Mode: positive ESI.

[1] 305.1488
72.0810   101 <C4H10N+>
157.0284   57
158.0603   45 <C10H8NO+>
161.0596   78 <C10H9O2+>
174.0544   27
185.0233   122
186.0546   87 <C11H8NO2+>
189.0544   75 <C11H9O3+>
190.0856   25
217.0496   293 <C12H9O4+>
218.0810   373 <C12H12NO3+>
219.0839   28
234.0760   217 <C12H12NO4+>
246.0758   437 <C13H12NO4+>
247.0789   33
264.0862   86
288.1225   999 <C16H18NO4+>
289.1262   94
305.1491   446 <C16H21N2O4+ (precursor)>
Call: C16H21N2O4+; most likely C16H20N2O4 as [M+H]+. No structure assigned. Confidence 0.99. RT = 2.7 min.
Ranked candidates for C16H20N2O4 [M+H]+: COc1cc(C=C2CC(=O)N(CCCCN)C2=O)ccc1O (in silico) 0.12; something else 0.88

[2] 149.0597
53.0391   52 <C4H5+>
55.0183   26 <C3H3O+>
56.9653   11
65.0388   25 <C5H5+>
78.0466   82 <C6H6+•>
79.0544   24 <C6H7+>
89.0386   190 <C7H5+>
89.9400   18
91.0543   285 <C7H7+>
92.0576   57
93.0699   111 <C7H9+>
95.0491   47 <C6H7O+>
103.0543   108 <C8H7+>
105.0335   9
105.0698   10
106.0413   360 <C7H6O+•>
107.0496   18 <C7H7O+>
107.0855   28
107.9506   17
109.0650   9
117.0335   225 <C8H5O+>
118.0367   9
119.0492   25 <C8H7O+>
120.0525   70
121.0648   428 <C8H9O+>
121.1012   24
122.0190   20
122.0679   23
124.0516   40
125.9610   28
130.0288   10
130.9661   10
131.0854   19
134.0362   136 <C8H6O2+•>
135.0444   63 <C8H7O2+>
149.0598   999 <C9H9O2+ (precursor)>
Call: Composition C9H9O2+; not identified further. Possibly formed in the source. Confidence 1.00. RT = 2.9 min

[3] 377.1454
57.0340   91 <C3H5O+>
69.0338   133 <C4H5O+>
71.0493   24 <C4H7O+>
75.0442   21 <C3H7O2+>
81.0334   51 <C5H5O+>
99.0441   91 <C5H7O2+>
163.0388   62
172.0866   98 <C10H10N3+>
181.0493   70
200.0817   25 <C11H10N3O+>
215.0160   108
216.0768   69 <C11H10N3O2+>
231.0107   26
243.0874   999
244.0901   94
359.1353   58 <C17H19N4O5+>
377.1454   904 <C17H21N4O6+ (precursor)>
Call: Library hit: Riboflavin; C17H20N4O6; [M+H]+; Cc1cc2nc3c(=O)[nH]c(=O)nc-3n(CC(O)C(O)C(O)CO)c2cc1C. RT = 2.5 min

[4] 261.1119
83.0493   19
95.0852   22
121.0648   22
122.0725   20
123.0803   41 <C8H11O+>
131.0491   22
147.0441   48 <C9H7O2+>
149.0598   240 <C9H9O2+>
169.1008   41 <C13H13+>
173.0590   52 <C11H9O2+>
177.0545   869 <C10H9O3+>
178.0580   48
187.1109   22
197.0960   132 <C14H13O+>
201.0541   20
215.1069   93 <C14H15O2+>
219.1006   40 <C13H15O3+>
225.0910   56 <C15H13O2+>
233.0808   50 <C13H13O4+>
233.1163   21
243.1018   119 <C15H15O3+>
246.0519   24
261.1116   999 <C15H17O4+ (precursor)>
Call: Composition C15H17O4+; not identified further. Confidence 1.00. RT = 3.1 min

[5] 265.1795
55.0183   56 <C3H3O+>
71.0493   96 <C4H7O+>
81.0338   70 <C5H5O+>
81.0699   32
93.0699   36
95.0854   35
97.0648   999 <C6H9O+>
105.0698   60 <C8H9+>
107.0853   44 <C8H11+>
109.0283   33
109.1012   26
117.0697   26
119.0854   84 <C9H11+>
121.0285   114 <C7H5O2+>
121.1013   144 <C9H13+>
131.0490   30
131.0854   31
143.0489   29
145.0288   46
145.1011   147 <C11H13+>
159.0438   42
159.1166   48 <C12H15+>
161.1323   26
163.0750   30
163.1118   115 <C11H15O+>
175.0751   53
177.0546   265
187.1481   42 <C14H19+>
191.0701   39
201.1635   26
211.1477   27
219.0664   45
229.1586   53 <C16H21O+>
247.1697   85 <C16H23O2+>
265.1794   574 <C16H25O3+ (precursor)>
Call: Composition C16H25O3+; not identified further. Confidence 0.99. RT = 2.9 min

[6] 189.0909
105.0699   22 <C8H9+>
116.0495   9
119.0855   17 <C9H11+>
128.0620   20
129.0698   181 <C10H9+>
131.0856   31 <C10H11+>
133.0647   31 <C9H9O+>
133.1012   7
146.0608   9
147.0440   17 <C9H7O2+>
147.0802   16 <C10H11O+>
157.0648   142 <C11H9O+>
158.0726   47 <C11H10O+•>
161.0596   32 <C10H9O2+>
161.0955   36 <C11H13O+>
162.0546   8
172.0390   47
174.0675   364 <C11H10O2+•>
175.0709   26
189.0909   999 <C12H13O2+ (precursor)>
Call: Composition C12H13O2+; not identified further. Confidence 1.00. RT = 2.6 min

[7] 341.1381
137.0596   437 <C8H9O2+>
147.0436   92 <C9H7O2+>
161.0599   38
175.0753   246 <C11H11O2+>
177.0544   51 <C10H9O3+>
178.0581   36
187.0748   86 <C12H11O2+>
203.0855   35
219.0798   35
231.0805   116 <C17H11O+>
237.0898   39
239.0225   106
247.0751   108 <C17H11O2+>
248.0818   113
249.0879   28
251.1059   80 <C17H15O2+>
257.0331   33
259.0743   33
263.0704   78 <C17H11O3+>
263.1059   112 <C18H15O2+>
265.0851   117 <C17H13O3+>
276.0771   119 <C18H12O3+•>
277.0847   37
278.0919   39
279.1003   116 <C18H15O3+>
281.1178   28
291.1012   999 <C19H15O3+>
292.1050   114
293.0797   37
297.1133   29
309.1110   195 <C19H17O4+>
311.1273   49 <C19H19O4+>
323.0474   28
323.0925   42
323.1278   174 <C20H19O4+>
341.1369   332 <C20H21O5+ (precursor)>
Call: Composition C20H21O5+; not identified further. Confidence 1.00. RT = 2.7 min

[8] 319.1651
72.0809   70 <C4H10N+>
127.0387   24
147.0803   29
160.0517   180 <C10H8O2+•>
161.0232   22
161.0593   24
174.0307   226 <C10H6O3+•>
175.0388   50 <C10H7O3+>
189.0537   65 <C11H9O3+>
203.0701   36
213.0547   267
231.0651   999 <C13H11O4+>
232.0671   61
245.0439   113
302.1380   169 <C17H20NO4+>
319.1649   120 <C17H23N2O4+ (precursor)>
Call: C17H23N2O4+; most likely C17H22N2O4 as [M+H]+. No structure assigned. Confidence 0.96. RT = 2.8 min

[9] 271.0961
67.0545   17 <C5H7+>
91.0543   11
109.1011   15
112.8789   9
133.1013   13
165.0700   38 <C13H9+>
181.0855   63
183.0805   26 <C13H11O+>
190.9073   11
196.0525   10
211.0753   215 <C14H11O2+>
212.0827   15
213.0909   16 <C14H13O2+>
221.0608   11
228.0778   56 <C14H12O3+•>
239.0699   140 <C15H11O3+>
240.0776   315 <C15H12O3+•>
241.0816   16
243.1008   61 <C15H15O3+>
252.1591   17
256.0721   146 <C15H12O4+•>
257.0768   13
268.1783   11
271.0959   999 <C16H15O4+ (precursor)>
Call: C16H15O4+; most likely C16H14O4 as [M+H]+. No structure assigned. Confidence 0.90. RT = 3.1 min.
Ranked candidates for C16H14O4 [M+H]+: COc1cc(O)c2c(ccc3cc(OC)c(O)cc32)c1 (in silico) 0.07; 3,5-dimethoxy-2,7-phenanthrenediol, COc1cc2c(ccc3cc(O)cc(OC)c32)cc1O 0.06; COc1cc(O)c2c(ccc3cc(O)c(OC)cc32)c1 (in silico) 0.03; something else 0.84

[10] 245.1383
55.0183   25
55.0547   258 <C4H7+>
57.0340   168 <C3H5O+>
67.0546   115 <C5H7+>
69.0338   74 <C4H5O+>
69.0702   47 <C5H9+>
79.0545   72 <C6H7+>
81.0701   89 <C6H9+>
83.0493   35
83.0857   297 <C6H11+>
93.0700   51 <C7H9+>
97.1012   832 <C7H13+>
107.0855   236 <C8H11+>
109.1010   35 <C8H13+>
111.0803   29 <C7H11O+>
117.0697   25
125.0961   999 <C8H13O+>
126.0993   36
135.0805   80 <C9H11O+>
143.1068   61
153.0910   61 <C9H13O2+>
171.1017   141 <C9H15O3+>
189.1121   717 <C9H17O4+>
190.1156   28
227.1063   25
245.1382   474 <C12H21O5+ (precursor)>
Call: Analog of Diethyl 2-methyl-3-oxosuccinate (CCOC(=O)C(=O)C(C)C(=O)OCC); mass difference +42.0470, +C3H6. Ion C12H21O5+, neutral C12H20O5. The formula is firmer than the structure. RT = 3.1 min

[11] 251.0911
81.0698   39
91.0549   27
117.0334   75 <C8H5O+>
117.0704   38
120.0807   166
129.0700   231 <C10H9+>
130.0726   36
131.0857   62 <C10H11+>
145.0284   388 <C9H5O2+>
145.0639   33
149.0602   39
157.0654   64 <C11H9O+>
173.0599   66 <C11H9O2+>
174.0676   561 <C11H10O2+•>
175.0749   202 <C11H11O2+>
177.0546   719 <C10H9O3+>
187.0756   415 <C12H11O2+>
189.0908   781 <C12H13O2+>
191.0702   34
203.0703   52 <C12H11O3+>
205.0489   139 <C11H9O4+>
206.0826   38
215.0705   368 <C13H11O3+>
215.1063   34
233.0808   999 <C13H13O4+>
233.1163   64
234.0839   61
251.0914   55 <C13H15O5+ (precursor)>
Call: C13H15O5+ fits the precursor and fragments; [M+H]+ of C13H14O5. Structure not assigned. RT = 2.6 min

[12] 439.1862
72.0810   601 <C4H10N+>
98.0602   34
98.9753   23
201.0545   999 <C12H9O3+>
202.0581   62
237.0904   23
244.0600   32
256.0602   589 <C14H10NO4+>
257.0638   52
263.0691   30
265.0855   86 <C17H13O3+>
282.0885   23
291.0646   188 <C18H11O4+>
292.0682   21
296.1034   40
297.1111   72 <C18H17O4+>
298.1068   248 <C17H16NO4+>
309.1111   36
315.1324   31
323.0911   830 <C19H15O5+>
324.0942   112
394.1652   66 <C23H24NO5+>
422.1597   596 <C24H24NO6+>
423.1628   100
439.1864   821 <C24H27N2O6+ (precursor)>
Call: Ion formula probably C24H27N2O6+. Confidence 0.88. RT = 3.0 min

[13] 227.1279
55.0182   25 <C3H3O+>
55.0548   134 <C4H7+>
57.0340   19
67.0546   185 <C5H7+>
69.0340   23 <C4H5O+>
69.0701   54 <C5H9+>
79.0544   76 <C6H7+>
81.0699   64 <C6H9+>
83.0491   18
83.0857   96 <C6H11+>
86.0964   58
93.0698   58 <C7H9+>
97.1013   419 <C7H13+>
107.0856   139 <C8H11+>
109.1011   59 <C8H13+>
117.0695   22 <C9H9+>
121.0644   20 <C8H9O+>
125.0962   486 <C8H13O+>
135.0802   70 <C9H11O+>
143.1064   14
149.0599   44 <C9H9O2+>
153.0911   50 <C9H13O2+>
155.0704   25 <C8H11O3+>
155.0850   15
157.0643   95 <C11H9O+>
167.0704   180 <C9H11O3+>
168.0730   14
170.0727   15
171.1011   63 <C9H15O3+>
171.1155   17
177.0549   90
181.0497   50
189.1122   300 <C9H17O4+>
190.1158   13
209.0806   19
227.1277   999 <C12H19O4+ (precursor)>
Call: Precursor ion composition C12H19O4+; no structure assigned. RT = 3.2 min

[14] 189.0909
115.0543   18
128.0620   96 <C10H8+•>
129.0699   644 <C10H9+>
130.0728   28
131.0854   35 <C10H11+>
133.0648   22
143.0856   22
145.0648   13
146.0727   21
147.0553   33
157.0649   659 <C11H9O+>
158.0718   59
161.0597   54 <C10H9O2+>
161.0960   35 <C11H13O+>
174.0676   377 <C11H10O2+•>
175.0712   17
189.0910   999 <C12H13O2+ (precursor)>
Call: Composition C12H13O2+; not identified further. Confidence 1.00. RT = 3.1 min

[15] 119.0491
58.0656   65
59.0734   77
65.0389   91 <C5H5+>
91.0542   999 <C7H7+>
92.0575   38
119.0491   749 <C8H7O+ (precursor)>
Call: Composition C8H7O+; not identified further. Possibly formed in the source. Confidence 1.00. RT = 2.6 min

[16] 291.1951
55.0183   146 <C3H3O+>
57.0339   236 <C3H5O+>
67.0546   131 <C5H7+>
69.0339   80 <C4H5O+>
79.0543   181 <C6H7+>
81.0340   151 <C5H5O+>
81.0699   227 <C6H9+>
91.0543   160 <C7H7+>
93.0699   209 <C7H9+>
95.0853   93 <C7H11+>
105.0697   149 <C8H9+>
107.0490   88 <C7H7O+>
107.0853   200 <C8H11+>
109.0646   446 <C7H9O+>
117.0696   148 <C9H9+>
119.0854   215 <C9H11+>
121.0643   87 <C8H9O+>
121.1009   81 <C9H13+>
129.0696   149 <C10H9+>
131.0853   350 <C10H11+>
135.0804   913 <C9H11O+>
145.1006   179 <C11H13+>
147.0437   221 <C9H7O2+>
149.0961   187 <C10H13O+>
151.0391   88 <C8H7O3+>
157.1008   165 <C12H13+>
161.0959   207 <C11H13O+>
177.0546   255 <C10H9O3+>
189.0909   163 <C12H13O2+>
199.0751   161
217.1587   407 <C15H21O+>
227.0705   200
245.0804   300
273.0748   83
273.1841   442 <C18H25O2+>
291.1945   999 <C18H27O3+ (precursor)>
Call: Composition C18H27O3+; not identified further. Confidence 1.00. RT = 3.1 min

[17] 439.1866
72.0811   676 <C4H10N+>
95.0491   100 <C6H7O+>
98.0599   87 <C5H8NO+>
115.0865   42 <C5H11N2O+>
123.0440   402 <C7H7O2+>
137.0596   109 <C8H9O2+>
140.0465   38
147.0442   29
151.0392   181 <C8H7O3+>
152.0707   34
155.0702   372 <C8H11O3+>
160.0520   37
167.0699   129 <C9H11O3+>
175.0757   309 <C11H11O2+>
177.0552   29
183.0651   615 <C9H11O4+>
184.0688   42
201.0544   999 <C12H9O3+>
202.0568   29
225.0758   100 <C11H13O5+>
237.0911   83 <C16H13O2+>
256.0604   503 <C14H10NO4+>
265.0857   418 <C17H13O3+>
284.1032   230 <C17H16O4+•>
285.1079   27
291.0651   196 <C18H11O4+>
296.1051   37
297.1117   682 <C18H17O4+>
298.1078   208 <C17H16NO4+>
299.1287   154 <C18H19O4+>
323.0911   859 <C19H15O5+>
324.0944   118
394.1647   96 <C23H24NO5+>
422.1594   541 <C24H24NO6+>
423.1626   101
439.1877   785 <C24H27N2O6+ (precursor)>
Call: Composition C24H27N2O6+; not identified further. Confidence 0.94. RT = 2.5 min

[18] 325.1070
69.0338   42 <C4H5O+>
81.0337   128 <C5H5O+>
85.0285   45 <C4H5O2+>
109.0284   68 <C6H5O2+>
133.0283   212 <C8H5O2+>
135.0440   63 <C8H7O2+>
137.0598   94 <C8H9O2+>
145.0285   67 <C9H5O2+>
149.0600   51 <C9H9O2+>
150.0679   29
163.0390   999 <C9H7O3+>
164.0423   43
173.0596   30
175.0390   47 <C10H7O3+>
177.0547   34
181.0489   71 <C9H9O4+>
201.0545   144 <C12H9O3+>
205.0648   48 <C15H9O+>
233.0595   94 <C16H9O2+>
237.0907   60 <C16H13O2+>
250.0614   53
264.0775   28
265.0859   147 <C17H13O3+>
266.0899   32
278.0564   32
292.0730   75
293.0806   159 <C18H13O4+>
294.0842   30
297.1108   49 <C18H17O4+>
307.0984   203
325.1071   183 <C19H17O5+ (precursor)>
Call: Composition C19H17O5+; not identified further. Confidence 0.99. RT = 3.0 min

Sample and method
Source given for the study: C57BL/6N
Mass spectrometer: Q Exactive
Latitude and longitude as deposited: 42.06 N, 87.67 W
Material: rodent bedding
Extract: methanol-water (1:1)
Method: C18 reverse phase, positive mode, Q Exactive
Time: pre sleep deprivation
Study: ONR Primary - Stool
